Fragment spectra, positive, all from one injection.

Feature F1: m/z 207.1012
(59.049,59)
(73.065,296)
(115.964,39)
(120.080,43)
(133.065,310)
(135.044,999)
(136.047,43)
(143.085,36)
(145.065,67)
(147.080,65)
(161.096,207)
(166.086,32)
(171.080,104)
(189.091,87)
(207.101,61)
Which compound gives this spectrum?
Ion formula C12H15O3+; adduct and structure open. (p = 0.99). Retention 659 s.
Assigned peaks: 207.101: precursor; 189.091: C12H13O2+; 171.080: C12H11O+; 161.096: C11H13O+; 147.080: C10H11O+; 145.065: C10H9O+; 135.044: C8H7O2+; 133.065: C9H9O+; 73.065: C4H9O+; 59.049: C3H7O+

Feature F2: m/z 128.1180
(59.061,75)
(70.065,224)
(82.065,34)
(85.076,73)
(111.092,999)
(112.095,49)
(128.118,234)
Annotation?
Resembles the [M+H]+ spectrum of 1-Methylhistamine (Cn1cnc(CCN)c1, m/z 126.1026); the precursor differs by +H2. Likely C6H13N3, observed as [M+H]+. Treat the relationship as a lead only. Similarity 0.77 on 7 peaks. Retention 659 s.
Assigned peaks: 128.118: precursor; 111.092: C6H11N2+; 82.065: C5H8N+; 70.065: C4H8N+

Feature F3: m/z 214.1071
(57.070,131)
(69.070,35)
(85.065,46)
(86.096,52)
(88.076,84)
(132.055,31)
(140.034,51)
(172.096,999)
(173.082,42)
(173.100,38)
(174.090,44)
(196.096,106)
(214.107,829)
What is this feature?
Ion formula C10H16NO4+; adduct and structure open. (p = 1.00). Retention 661 s.
Assigned peaks: 214.107: precursor; 196.096: C10H14NO3+; 172.096: C8H14NO3+; 140.034: C6H6NO3+; 88.076: C4H10NO+; 86.096: C5H12N+; 85.065: C5H9O+; 57.070: C4H9+

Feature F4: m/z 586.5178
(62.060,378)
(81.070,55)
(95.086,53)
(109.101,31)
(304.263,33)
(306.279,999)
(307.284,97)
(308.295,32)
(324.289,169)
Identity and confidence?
Likely formula C38H67NO3 ([M+H]+, ion C38H68NO3+). Likely class: Fatty Acyls. (p = 0.92). Retention 660 s.
Possible structures for C38H67NO3 [M+H]+ (probability): CCCCCC=CCC=CCCCCCCCC(=O)NCCOC(=O)CCCCCCCC=CCC=CCCCCC (in silico): 0.17; CCCCCC=CCC=CCCCCCCCC(=O)N(CCO)C(=O)CCCCCCCC=CCC=CCCCCC: 0.14; not listed: 0.69
Assigned peaks: 324.289: C20H38NO2+; 306.279: C20H36NO+; 95.086: C7H11+; 81.070: C6H9+; 62.060: C2H8NO+

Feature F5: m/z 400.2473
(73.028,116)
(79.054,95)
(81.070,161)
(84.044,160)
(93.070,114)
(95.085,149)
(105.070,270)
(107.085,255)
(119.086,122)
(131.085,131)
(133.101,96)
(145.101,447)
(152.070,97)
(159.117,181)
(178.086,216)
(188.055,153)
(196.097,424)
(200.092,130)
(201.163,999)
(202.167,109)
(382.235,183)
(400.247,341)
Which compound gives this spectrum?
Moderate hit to Altersetin, CC=CC=CC1C=CC2CC(C)CCC2C1(C)C(O)=C1C(=O)C(C(C)O)N=C1O; C24H33NO4 as [M+H]+. The formula is firmer than the structure. Alternative with the same formula: CC=CC=CC1C=CC2CC(C)CCC2C1(C)C(=O)c1c(O)[nH]c(C(C)O)c1O. Class: Organoheterocyclic compounds / Pyrrolines. Retention 661 s.
Assigned peaks: 400.247: precursor; 201.163: C15H21+; 196.097: C10H14NO3+; 178.086: C10H12NO2+; 159.117: C12H15+; 152.070: C8H10NO2+; 145.101: C11H13+; 133.101: C10H13+; 131.085: C10H11+; 119.086: C9H11+; 107.085: C8H11+; 105.070: C8H9+; 95.085: C7H11+; 93.070: C7H9+; 84.044: C4H6NO+; 81.070: C6H9+; 79.054: C6H7+

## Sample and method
Mass spectrometer: Q Exactive
Sample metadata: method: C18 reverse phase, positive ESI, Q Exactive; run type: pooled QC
Project: Chemical and Genetic Fungal Diversity
MassIVE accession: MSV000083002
